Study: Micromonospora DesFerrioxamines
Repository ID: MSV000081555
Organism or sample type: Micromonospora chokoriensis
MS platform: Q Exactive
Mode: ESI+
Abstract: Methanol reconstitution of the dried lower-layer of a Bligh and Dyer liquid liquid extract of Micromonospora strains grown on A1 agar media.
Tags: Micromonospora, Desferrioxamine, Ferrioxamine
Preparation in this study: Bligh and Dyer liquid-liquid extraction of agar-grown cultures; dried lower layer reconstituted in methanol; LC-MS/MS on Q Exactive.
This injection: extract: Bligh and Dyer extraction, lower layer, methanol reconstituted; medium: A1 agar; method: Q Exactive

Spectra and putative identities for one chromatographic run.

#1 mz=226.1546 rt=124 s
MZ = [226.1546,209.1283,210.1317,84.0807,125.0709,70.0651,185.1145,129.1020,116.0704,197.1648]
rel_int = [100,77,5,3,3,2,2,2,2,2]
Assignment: C11H20N3O2+; most likely C11H19N3O2 as [M+H]+. No structure assigned. Likely class: Carboxylic acids and derivatives.
Annotated peaks: 84.0807: C5H10N+ (C6H10N2O2 lost) | 209.1283: C11H17N2O2+ (NH3 lost) | 226.1546: C11H20N3O2+ precursor
Chance of each structure for C11H19N3O2 [M+H]+: NCCCCC1NC(=O)C2CCCN2C1=O, p=40% | something else, p=60%

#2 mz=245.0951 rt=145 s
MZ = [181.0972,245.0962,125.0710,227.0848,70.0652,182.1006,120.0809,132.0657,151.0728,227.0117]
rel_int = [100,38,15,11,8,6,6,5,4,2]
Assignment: C10H17N2O3S+; most likely C10H16N2O3S as [M+H]+. No structure assigned. Likely class: Carboxylic acids and derivatives.
Annotated peaks: 70.0652: C4H8N+ (C6H9NO3S lost) | 120.0809: C8H10N+ (C2H7NO3S lost) | 125.0710: C6H9N2O+ (C4H8O2S lost) | 132.0657: C5H10NO3+ (C5H7NS lost) | 181.0972: C9H13N2O2+ (CH4OS lost) | 227.0848: C10H15N2O2S+ (H2O lost) | 245.0962: C10H17N2O3S+ precursor
Chance of each structure for C10H16N2O3S [M+H]+: Cyclo(L-Pro-OMet), C[S+]([O-])CCC1NC(=O)C2CCCN2C1=O, p=36% | something else, p=64%

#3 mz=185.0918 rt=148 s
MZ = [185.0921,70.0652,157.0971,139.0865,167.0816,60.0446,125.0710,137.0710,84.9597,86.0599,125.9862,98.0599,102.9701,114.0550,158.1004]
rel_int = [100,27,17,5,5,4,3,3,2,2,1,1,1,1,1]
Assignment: C8H13N2O3+; most likely C8H12N2O3 as [M+H]+. No structure assigned.
Annotated peaks: 60.0446: C2H6NO+ (C6H7NO2 lost) | 70.0652: C4H8N+ (C4H5NO3 lost) | 86.0599: C4H8NO+ (C4H5NO2 lost) | 98.0599: C5H8NO+ (C3H5NO2 lost) | 125.0710: C6H9N2O+ (C2H4O2 lost) | 137.0710: C7H9N2O+ (CH4O2 lost) | 139.0865: C7H11N2O+ (CH2O2 lost) | 157.0971: C7H13N2O2+ (CO lost) | 167.0816: C8H11N2O2+ (H2O lost) | 185.0921: C8H13N2O3+ precursor
Chance of each structure for C8H12N2O3 [M+H]+: O=C1NC(CO)C(=O)N2CCCC12, p=17% | something else, p=83%

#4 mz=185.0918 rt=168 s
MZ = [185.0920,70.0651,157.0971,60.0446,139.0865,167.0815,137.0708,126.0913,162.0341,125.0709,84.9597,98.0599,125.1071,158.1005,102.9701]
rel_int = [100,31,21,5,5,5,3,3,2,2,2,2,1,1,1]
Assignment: Composition C8H13N2O3+; not identified further. Likely class: Carboxylic acids and derivatives.
Annotated peaks: 60.0446: C2H6NO+ (C6H7NO2 lost) | 70.0651: C4H8N+ (C4H5NO3 lost) | 98.0599: C5H8NO+ (C3H5NO2 lost) | 125.0709: C6H9N2O+ (C2H4O2 lost) | 126.0913: C7H12NO+ (CHNO2 lost) | 137.0708: C7H9N2O+ (CH4O2 lost) | 139.0865: C7H11N2O+ (CH2O2 lost) | 157.0971: C7H13N2O2+ (CO lost) | 167.0815: C8H11N2O2+ (H2O lost) | 185.0920: C8H13N2O3+ precursor
Chance of each structure for C8H12N2O3 [M+H]+: O=C1NC(CO)C(=O)N2CCCC12, p=47% | something else, p=53%

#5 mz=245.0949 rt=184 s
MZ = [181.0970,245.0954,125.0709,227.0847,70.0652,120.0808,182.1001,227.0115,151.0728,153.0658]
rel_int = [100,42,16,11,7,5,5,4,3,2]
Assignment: C10H17N2O3S+; most likely C10H16N2O3S as [M+H]+. No structure assigned. Likely class: Carboxylic acids and derivatives.
Annotated peaks: 70.0652: C4H8N+ (C6H9NO3S lost) | 120.0808: C8H10N+ (C2H7NO3S lost) | 125.0709: C6H9N2O+ (C4H8O2S lost) | 181.0970: C9H13N2O2+ (CH4OS lost) | 227.0847: C10H15N2O2S+ (H2O lost) | 245.0954: C10H17N2O3S+ precursor
Chance of each structure for C10H16N2O3S [M+H]+: Cyclo(L-Pro-OMet), C[S+]([O-])CCC1NC(=O)C2CCCN2C1=O, p=36% | something else, p=64%

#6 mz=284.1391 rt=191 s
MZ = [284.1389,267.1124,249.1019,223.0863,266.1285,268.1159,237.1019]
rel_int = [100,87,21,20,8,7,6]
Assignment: C16H18N3O2+; most likely C16H17N3O2 as [M+H]+. No structure assigned.
Annotated peaks: 223.0863: C14H11N2O+ (C2H7NO lost) | 237.1019: C15H13N2O+ (CH5NO lost) | 249.1019: C16H13N2O+ (H2O + NH3 lost) | 266.1285: C16H16N3O+ (H2O lost) | 267.1124: C16H15N2O2+ (NH3 lost) | 284.1389: C16H18N3O2+ precursor

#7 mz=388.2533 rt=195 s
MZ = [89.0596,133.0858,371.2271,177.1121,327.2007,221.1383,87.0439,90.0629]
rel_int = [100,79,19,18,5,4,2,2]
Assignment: Best structure, with high confidence: Octaethylene glycol, OCCOCCOCCOCCOCCOCCOCCOCCO (C16H34O9, [M+NH4]+). Likely class: Organooxygen compounds.
Annotated peaks: 89.0596: C4H9O2+ from *CCOCCO | 133.0858: C6H13O3+ from *CCOCCOCCO | 177.1121: C8H17O4+ from *CCOCCOCCOCCO | 327.2007: C14H31O8+ from *OCCOCCOCCOCCOCCOCCOCCO | 371.2271: C16H35O9+ (NH3 lost)
Chance of each structure for C16H34O9 [M+NH4]+: Octaethylene glycol, OCCOCCOCCOCCOCCOCCOCCOCCO, p=90% | something else, p=10%

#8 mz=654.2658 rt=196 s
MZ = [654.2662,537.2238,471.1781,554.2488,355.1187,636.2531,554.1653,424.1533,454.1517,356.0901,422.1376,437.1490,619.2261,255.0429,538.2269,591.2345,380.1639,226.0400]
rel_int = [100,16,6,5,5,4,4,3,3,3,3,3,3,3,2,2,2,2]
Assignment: Level 4: C32H34F3N7O5 | [M+H]+.
Annotated peaks: 437.1490: C27H21N2O4+ | 554.1653: C27H23F3N5O5+ (C5H12N2 lost) | 591.2345: C31H30F3N6O3+ (CH5NO2 lost) | 619.2261: C32H30F3N6O4+ (H2O + NH3 lost) | 636.2531: C32H33F3N7O4+ (H2O lost) | 654.2662: C32H35F3N7O5+ precursor

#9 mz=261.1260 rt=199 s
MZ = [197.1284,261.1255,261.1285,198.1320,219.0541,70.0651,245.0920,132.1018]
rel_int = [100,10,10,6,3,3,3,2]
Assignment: C11H21N2O3S+; most likely C11H20N2O3S as [M+H]+. No structure assigned. Likely class: Carboxylic acids and derivatives.
Annotated peaks: 197.1284: C10H17N2O2+ (CH4OS lost) | 261.1255: C11H21N2O3S+ precursor | 261.1285: C11H21N2O3S+ precursor

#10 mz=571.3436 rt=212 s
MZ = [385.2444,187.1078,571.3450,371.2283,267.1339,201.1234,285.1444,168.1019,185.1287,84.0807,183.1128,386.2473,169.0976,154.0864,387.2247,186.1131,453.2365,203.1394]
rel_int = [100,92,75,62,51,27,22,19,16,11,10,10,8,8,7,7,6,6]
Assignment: C26H47N6O8+; most likely C26H46N6O8 as [M+H]+. No structure assigned. Likely class: Macrolactams.
Annotated peaks: 84.0807: C5H10N+ | 154.0864: C8H12NO2+ | 168.1019: C9H14NO2+ | 169.0976: C8H13N2O2+ | 183.1128: C9H15N2O2+ | 185.1287: C9H17N2O2+ | 186.1131: C9H16NO3+ | 187.1078: C8H15N2O3+ | 201.1234: C9H17N2O3+ | 203.1394: C9H19N2O3+ | 267.1339: C13H19N2O4+ | 285.1444: C13H21N2O5+ | 371.2283: C17H31N4O5+ | 385.2444: C18H33N4O5+ (C8H14N2O3 lost) | 387.2247: C17H31N4O6+ (C9H16N2O2 lost) | 571.3450: C26H47N6O8+ precursor

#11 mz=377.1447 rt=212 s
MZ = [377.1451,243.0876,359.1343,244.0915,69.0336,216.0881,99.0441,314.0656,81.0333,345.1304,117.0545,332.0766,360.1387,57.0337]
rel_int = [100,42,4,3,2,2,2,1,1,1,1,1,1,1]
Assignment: Riboflavin, C17H20N4O6, [M+H]+, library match (level 2). SMILES Cc1cc2nc3c(=O)[nH]c(=O)nc-3n(CC(O)C(O)C(O)CO)c2cc1C.
Annotated peaks: 57.0337: C3H5O+ | 69.0336: C4H5O+ | 81.0333: C5H5O+ | 99.0441: C5H7O2+ | 117.0545: C5H9O3+ | 243.0876: C12H11N4O2+ from *n1c2nc(=O)[nH]c(=O)c-2nc2cc(C)c(C)cc21 | 359.1343: C17H19N4O5+ (H2O lost) | 377.1451: C17H21N4O6+ precursor

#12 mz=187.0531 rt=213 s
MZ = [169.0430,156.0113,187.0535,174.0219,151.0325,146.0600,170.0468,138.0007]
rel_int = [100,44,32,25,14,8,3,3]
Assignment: C7H11N2O2S+; most likely C7H10N2O2S as [M+H]+. No structure assigned. Likely class: Azoles.
Annotated peaks: 151.0325: C7H7N2S+ (2 H2O lost) | 156.0113: C6H6NO2S+ (CH5N lost) | 169.0430: C7H9N2OS+ (H2O lost) | 187.0535: C7H11N2O2S+ precursor
Chance of each structure for C7H10N2O2S [M+H]+: 2-(1-hydroxyethyl)-N-methyl-1,3-thiazole-4-carboxamide, CNC(=O)c1csc(C(C)O)n1, p=47% | something else, p=53%

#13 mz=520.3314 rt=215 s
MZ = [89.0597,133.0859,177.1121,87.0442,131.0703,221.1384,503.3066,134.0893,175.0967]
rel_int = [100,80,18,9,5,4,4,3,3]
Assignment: Level 2: undecaethylene glycol | C22H46O12 | [M+NH4]+ | OCCOCCOCCOCCOCCOCCOCCOCCOCCOCCOCCO. Compound class: Organic oxygen compounds / Organooxygen compounds.
Annotated peaks: 87.0442: C4H7O2+ | 89.0597: C4H9O2+ from *CCOCCO | 131.0703: C6H11O3+ | 133.0859: C6H13O3+ from *CCOCCOCCO | 175.0967: C8H15O4+ | 177.1121: C8H17O4+ from *CCOCCOCCOCCO | 221.1384: C10H21O5+ from *CCOCCOCCOCCOCCO | 503.3066: C22H47O12+ (NH3 lost)

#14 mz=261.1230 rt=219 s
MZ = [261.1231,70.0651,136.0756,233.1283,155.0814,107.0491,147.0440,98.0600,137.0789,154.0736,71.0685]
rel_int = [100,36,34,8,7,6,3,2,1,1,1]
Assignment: Putatively cyclo(tyrosyl-prolyl) (C14H16N2O3, [M+H]+): O=C1NC(Cc2ccc(O)cc2)C(=O)N2CCCC12. Belongs to Organic acids and derivatives > Carboxylic acids and derivatives.
Annotated peaks: 70.0651: C4H8N+ pyrrolinium (proline/pyrrolidine immonium) | 98.0600: C5H8NO+ (C9H9NO2 lost) | 107.0491: C7H7O+ hydroxybenzyl | 136.0756: C8H10NO+ tyrosine immonium | 147.0440: C9H7O2+ (C5H10N2O lost) | 155.0814: C7H11N2O2+ from *C1NC(=O)C2CCCN2C1=O | 233.1283: C13H17N2O2+ (CO lost) | 261.1231: C14H17N2O3+ precursor

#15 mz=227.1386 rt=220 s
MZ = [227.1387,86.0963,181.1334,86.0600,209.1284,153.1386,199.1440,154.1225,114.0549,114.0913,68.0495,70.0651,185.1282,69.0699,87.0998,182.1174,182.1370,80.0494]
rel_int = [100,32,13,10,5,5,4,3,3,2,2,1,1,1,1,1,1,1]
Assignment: C11H19N2O3+; most likely C11H18N2O3 as [M+H]+. No structure assigned. Likely class: Carboxylic acids and derivatives.
Annotated peaks: 68.0495: C4H6N+ (C7H13NO3 lost) | 70.0651: C4H8N+ (C7H11NO3 lost) | 86.0600: C4H8NO+ (C7H11NO2 lost) | 86.0963: C5H12N+ (C6H7NO3 lost) | 114.0549: C5H8NO2+ (C6H11NO lost) | 114.0913: C6H12NO+ (C5H7NO2 lost) | 153.1386: C9H17N2+ (C2H2O3 lost) | 154.1225: C9H16NO+ (C2H3NO2 lost) | 181.1334: C10H17N2O+ (CH2O2 lost) | 199.1440: C10H19N2O2+ (CO lost) | 209.1284: C11H17N2O2+ (H2O lost) | 227.1387: C11H19N2O3+ precursor
Chance of each structure for C11H18N2O3 [M+H]+: CC(C)CC1NC(=O)C2C(O)CCN2C1=O, p=27% | cyclo(L-Leu-L-4-Hyp), CC(C)CC1NC(=O)C2CC(O)CN2C1=O, p=12% | cyclo(2-Hydroxy-Pro-Leu), CC(C)CC1NC(=O)C2(O)CCCN2C1=O, p=9% | CCC(C)C1NC(=O)C2C(O)CCN2C1=O, p=6% | CC(C)CC1N=C(O)C2CCC(O)N2C1=O, p=6% | something else, p=40%

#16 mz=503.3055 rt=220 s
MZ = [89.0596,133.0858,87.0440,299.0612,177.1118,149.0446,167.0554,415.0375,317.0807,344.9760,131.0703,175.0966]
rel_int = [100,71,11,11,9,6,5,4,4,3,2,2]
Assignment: [M+H]+, C22H46O12, OCCOCCOCCOCCOCCOCCOCCOCCOCCOCCOCCO, undecaethylene glycol [level 2].
Annotated peaks: 87.0440: C4H7O2+ | 89.0596: C4H9O2+ from *CCOCCO | 131.0703: C6H11O3+ | 133.0858: C6H13O3+ from *CCOCCOCCO | 175.0966: C8H15O4+ | 177.1118: C8H17O4+ from *CCOCCOCCOCCO

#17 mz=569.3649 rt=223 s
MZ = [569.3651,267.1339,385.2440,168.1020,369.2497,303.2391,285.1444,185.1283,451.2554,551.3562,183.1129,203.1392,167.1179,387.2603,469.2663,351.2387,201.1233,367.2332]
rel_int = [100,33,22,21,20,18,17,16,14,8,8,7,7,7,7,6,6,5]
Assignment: C27H49N6O7+; most likely C27H48N6O7 as [M+H]+. No structure assigned.
Annotated peaks: 167.1179: C9H15N2O+ | 168.1020: C9H14NO2+ | 183.1129: C9H15N2O2+ | 185.1283: C9H17N2O2+ | 201.1233: C9H17N2O3+ | 203.1392: C9H19N2O3+ | 267.1339: C13H19N2O4+ | 285.1444: C13H21N2O5+ | 303.2391: C14H31N4O3+ | 367.2332: C18H31N4O4+ | 369.2497: C18H33N4O4+ | 385.2440: C18H33N4O5+ (C9H16N2O2 lost) | 387.2603: C18H35N4O5+ (C9H14N2O2 lost) | 451.2554: C22H35N4O6+ (C5H14N2O lost) | 469.2663: C22H37N4O7+ (C5H12N2 lost) | 551.3562: C27H47N6O6+ (H2O lost) | 569.3651: C27H49N6O7+ precursor

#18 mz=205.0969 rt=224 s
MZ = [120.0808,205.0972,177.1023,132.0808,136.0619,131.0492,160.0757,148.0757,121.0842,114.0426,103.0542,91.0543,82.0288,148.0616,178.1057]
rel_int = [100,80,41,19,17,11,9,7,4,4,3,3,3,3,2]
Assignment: Composition C11H13N2O2+; not identified further. Likely class: Carboxylic acids and derivatives.
Annotated peaks: 120.0808: C8H10N+ (C3H3NO2 lost) | 131.0492: C9H7O+ (C2H6N2O lost) | 132.0808: C9H10N+ (C2H3NO2 lost) | 148.0757: C9H10NO+ (C2H3NO lost) | 160.0757: C10H10NO+ (CH3NO lost) | 177.1023: C10H13N2O+ (CO lost) | 205.0972: C11H13N2O2+ precursor

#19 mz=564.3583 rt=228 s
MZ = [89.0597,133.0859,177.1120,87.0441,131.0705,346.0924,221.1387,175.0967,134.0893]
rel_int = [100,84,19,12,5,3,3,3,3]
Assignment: C24H50O13, seen as [M+NH4]+. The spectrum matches dodecaethylene glycol, OCCOCCOCCOCCOCCOCCOCCOCCOCCOCCOCCOCCO (MSI level 2). Class: Organic oxygen compounds / Organooxygen compounds.
Annotated peaks: 87.0441: C4H7O2+ | 89.0597: C4H9O2+ from *CCOCCO | 131.0705: C6H11O3+ | 133.0859: C6H13O3+ from *CCOCCOCCO | 175.0967: C8H15O4+ | 177.1120: C8H17O4+ from *CCOCCOCCOCCO | 221.1387: C10H21O5+ from *CCOCCOCCOCCOCCO

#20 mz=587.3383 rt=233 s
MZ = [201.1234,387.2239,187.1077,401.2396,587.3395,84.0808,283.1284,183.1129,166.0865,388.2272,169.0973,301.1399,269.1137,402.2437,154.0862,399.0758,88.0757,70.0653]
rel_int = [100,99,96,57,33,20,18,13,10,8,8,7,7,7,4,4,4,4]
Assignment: desmethylenylnocardamine, C26H46N6O9, [M+H]+, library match (level 2). SMILES O=C1CCC(=O)N(O)CCCCCNC(=O)CCC(=O)N(O)CCCCNC(=O)CCC(=O)N(O)CCCCCN1.
Annotated peaks: 70.0653: C4H8N+ | 84.0808: C5H10N+ | 88.0757: C4H10NO+ | 154.0862: C8H12NO2+ | 166.0865: C9H12NO2+ | 169.0973: C8H13N2O2+ | 183.1129: C9H15N2O2+ | 187.1077: C8H15N2O3+ | 201.1234: C9H17N2O3+ | 283.1284: C13H19N2O5+ | 387.2239: C17H31N4O6+ | 401.2396: C18H33N4O6+ (C8H14N2O3 lost) | 587.3395: C26H47N6O9+ precursor

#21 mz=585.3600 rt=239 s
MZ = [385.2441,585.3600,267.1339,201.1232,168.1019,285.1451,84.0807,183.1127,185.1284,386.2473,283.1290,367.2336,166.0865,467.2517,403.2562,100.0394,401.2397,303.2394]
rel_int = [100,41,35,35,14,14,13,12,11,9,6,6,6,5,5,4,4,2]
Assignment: Level 2: dehydroxynocardamine | C27H48N6O8 | [M+H]+ | O=C1CCC(=O)NCCCCCN(O)C(=O)CCC(=O)NCCCCCN(O)C(=O)CCC(=O)NCCCCCN1. Belongs to Macrolactams.
Annotated peaks: 84.0807: C5H10N+ | 100.0394: C4H6NO2+ | 166.0865: C9H12NO2+ | 168.1019: C9H14NO2+ | 183.1127: C9H15N2O2+ | 185.1284: C9H17N2O2+ | 201.1232: C9H17N2O3+ | 267.1339: C13H19N2O4+ | 283.1290: C13H19N2O5+ | 303.2394: C14H31N4O3+ | 385.2441: C18H33N4O5+ | 401.2397: C18H33N4O6+ (C9H16N2O2 lost) | 585.3600: C27H49N6O8+ precursor

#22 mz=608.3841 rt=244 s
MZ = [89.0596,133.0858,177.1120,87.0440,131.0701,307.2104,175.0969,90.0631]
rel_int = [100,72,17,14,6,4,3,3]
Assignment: Tentative: HO-PEG13-OH (C26H54O14, [M+NH4]+), OCCOCCOCCOCCOCCOCCOCCOCCOCCOCCOCCOCCOCCO, or a close isomer.
Annotated peaks: 87.0440: C4H7O2+ | 89.0596: C4H9O2+ | 133.0858: C6H13O3+ | 177.1120: C8H17O4+

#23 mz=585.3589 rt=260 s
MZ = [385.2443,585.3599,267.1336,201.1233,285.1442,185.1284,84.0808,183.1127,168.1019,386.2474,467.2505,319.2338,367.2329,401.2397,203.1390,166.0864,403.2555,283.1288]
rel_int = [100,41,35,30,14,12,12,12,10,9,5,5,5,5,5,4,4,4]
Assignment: C27H48N6O8, seen as [M+H]+. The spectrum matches dehydroxynocardamine, O=C1CCC(=O)NCCCCCN(O)C(=O)CCC(=O)NCCCCCN(O)C(=O)CCC(=O)NCCCCCN1 (MSI level 2). Class: Phenylpropanoids and polyketides / Macrolactams.
Annotated peaks: 84.0808: C5H10N+ | 166.0864: C9H12NO2+ | 168.1019: C9H14NO2+ | 183.1127: C9H15N2O2+ | 185.1284: C9H17N2O2+ | 201.1233: C9H17N2O3+ | 203.1390: C9H19N2O3+ | 267.1336: C13H19N2O4+ | 283.1288: C13H19N2O5+ | 285.1442: C13H21N2O5+ | 319.2338: C14H31N4O4+ | 385.2443: C18H33N4O5+ | 401.2397: C18H33N4O6+ (C9H16N2O2 lost) | 403.2555: C18H35N4O6+ (C9H14N2O2 lost) | 467.2505: C22H35N4O7+ (C5H14N2O lost) | 585.3599: C27H49N6O8+ precursor

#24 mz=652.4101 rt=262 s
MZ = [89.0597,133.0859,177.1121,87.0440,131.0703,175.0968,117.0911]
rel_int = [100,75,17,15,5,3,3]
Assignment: C28H58O15, [M+NH4]+: HO-PEG14-OH or an isomer (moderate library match). OCCOCCOCCOCCOCCOCCOCCOCCOCCOCCOCCOCCOCCOCCO.
Annotated peaks: 87.0440: C4H7O2+ | 89.0597: C4H9O2+ | 117.0911: C6H13O2+ | 131.0703: C6H11O3+ | 133.0859: C6H13O3+ | 175.0968: C8H15O4+ | 177.1121: C8H17O4+

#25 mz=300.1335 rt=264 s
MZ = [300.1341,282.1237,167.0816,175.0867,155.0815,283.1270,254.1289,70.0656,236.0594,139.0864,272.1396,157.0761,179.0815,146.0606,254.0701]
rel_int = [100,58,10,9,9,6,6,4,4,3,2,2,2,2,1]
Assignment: C16H18N3O3+; most likely C16H17N3O3 as [M+H]+. No structure assigned.
Annotated peaks: 70.0656: C4H8N+ | 139.0864: C7H11N2O+ (C9H7NO2 lost) | 155.0815: C7H11N2O2+ (C9H7NO lost) | 167.0816: C8H11N2O2+ (C8H7NO lost) | 175.0867: C10H11N2O+ (C6H7NO2 lost) | 254.1289: C15H16N3O+ (CH2O2 lost) | 272.1396: C15H18N3O2+ (CO lost) | 282.1237: C16H16N3O2+ (H2O lost) | 300.1341: C16H18N3O3+ precursor
Chance of each structure for C16H17N3O3 [M+H]+: O=C1C2CC3(O)c4ccccc4NC3N2C(=O)C2CCCN12, p=45% | O=C1NC(CC23OC2Nc2ccccc23)C(=O)N2CCCC12 (in silico), p=3% | something else, p=52%

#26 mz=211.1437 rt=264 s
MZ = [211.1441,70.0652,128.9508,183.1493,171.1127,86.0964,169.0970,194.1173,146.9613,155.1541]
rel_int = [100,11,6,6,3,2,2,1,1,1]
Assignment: Cyclo(proline-leucine), CC(C)CC1NC(=O)C2CCCN2C1=O or a close isomer (C11H18N2O2, [M+H]+). Likely class: Carboxylic acids and derivatives.
Annotated peaks: 70.0652: C4H8N+ (C7H11NO2 lost) | 86.0964: C5H12N+ (C6H7NO2 lost) | 155.1541: C9H19N2+ (C2O2 lost) | 169.0970: C8H13N2O2+ (C3H6 lost) | 171.1127: C8H15N2O2+ (C3H4 lost) | 183.1493: C10H19N2O+ (CO lost) | 194.1173: C11H16NO2+ (NH3 lost) | 211.1441: C11H19N2O2+ precursor
Chance of each structure for C11H18N2O2 [M+H]+: Cyclo(proline-leucine), CC(C)CC1NC(=O)C2CCCN2C1=O, p=96% | something else, p=4%

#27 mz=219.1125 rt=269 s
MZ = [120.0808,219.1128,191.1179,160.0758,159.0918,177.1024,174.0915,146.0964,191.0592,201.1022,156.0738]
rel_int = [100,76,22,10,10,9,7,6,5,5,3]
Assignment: C12H15N2O2+; most likely C12H14N2O2 as [M+H]+. No structure assigned.
Annotated peaks: 120.0808: C8H10N+ (C4H5NO2 lost) | 146.0964: C10H12N+ (C2H3NO2 lost) | 159.0918: C10H11N2+ (C2H4O2 lost) | 160.0758: C10H10NO+ (C2H5NO lost) | 174.0915: C11H12NO+ (CH3NO lost) | 177.1024: C10H13N2O+ (C2H2O lost) | 191.1179: C11H15N2O+ (CO lost) | 201.1022: C12H13N2O+ (H2O lost) | 219.1128: C12H15N2O2+ precursor
Chance of each structure for C12H14N2O2 [M+H]+: Cyclo(L-Phe-Ala), CC1NC(=O)C(Cc2ccccc2)NC1=O, p=31% | something else, p=69%

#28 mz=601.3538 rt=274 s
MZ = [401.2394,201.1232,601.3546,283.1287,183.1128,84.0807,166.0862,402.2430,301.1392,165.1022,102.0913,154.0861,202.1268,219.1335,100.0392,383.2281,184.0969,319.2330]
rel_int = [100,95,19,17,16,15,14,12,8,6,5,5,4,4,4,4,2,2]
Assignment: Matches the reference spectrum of deferrioxamine E. Formula C27H48N6O9, ion [M+H]+, structure O=C1CCC(O)=NCCCCCN(O)C(=O)CCC(O)=NCCCCCN(O)C(=O)CCC(O)=NCCCCCN1O. (Macrolactams).
Annotated peaks: 84.0807: C5H10N+ | 100.0392: C4H6NO2+ | 102.0913: C5H12NO+ | 154.0861: C8H12NO2+ | 165.1022: C9H13N2O+ | 166.0862: C9H12NO2+ | 183.1128: C9H15N2O2+ | 201.1232: C9H17N2O3+ | 219.1335: C9H19N2O4+ | 283.1287: C13H19N2O5+ | 301.1392: C13H21N2O6+ | 319.2330: C14H31N4O4+ | 401.2394: C18H33N4O6+ | 601.3546: C27H49N6O9+ precursor

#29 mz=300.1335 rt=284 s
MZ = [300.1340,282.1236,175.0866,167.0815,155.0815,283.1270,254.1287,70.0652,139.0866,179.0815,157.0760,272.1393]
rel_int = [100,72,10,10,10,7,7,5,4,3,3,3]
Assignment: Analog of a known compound (CC(C)CC1NC(=O)C2CC3(O)c4ccccc4NC3N2C1=O); mass difference -16.0313, -CH4. Ion C16H18N3O3+, neutral C16H17N3O3. The formula is firmer than the structure.
Annotated peaks: 70.0652: C4H8N+ | 139.0866: C7H11N2O+ (C9H7NO2 lost) | 155.0815: C7H11N2O2+ (C9H7NO lost) | 157.0760: C10H9N2+ (C6H9NO3 lost) | 167.0815: C8H11N2O2+ (C8H7NO lost) | 175.0866: C10H11N2O+ (C6H7NO2 lost) | 179.0815: C9H11N2O2+ (C7H7NO lost) | 254.1287: C15H16N3O+ (CH2O2 lost) | 272.1393: C15H18N3O2+ (CO lost) | 282.1236: C16H16N3O2+ (H2O lost) | 300.1340: C16H18N3O3+ precursor
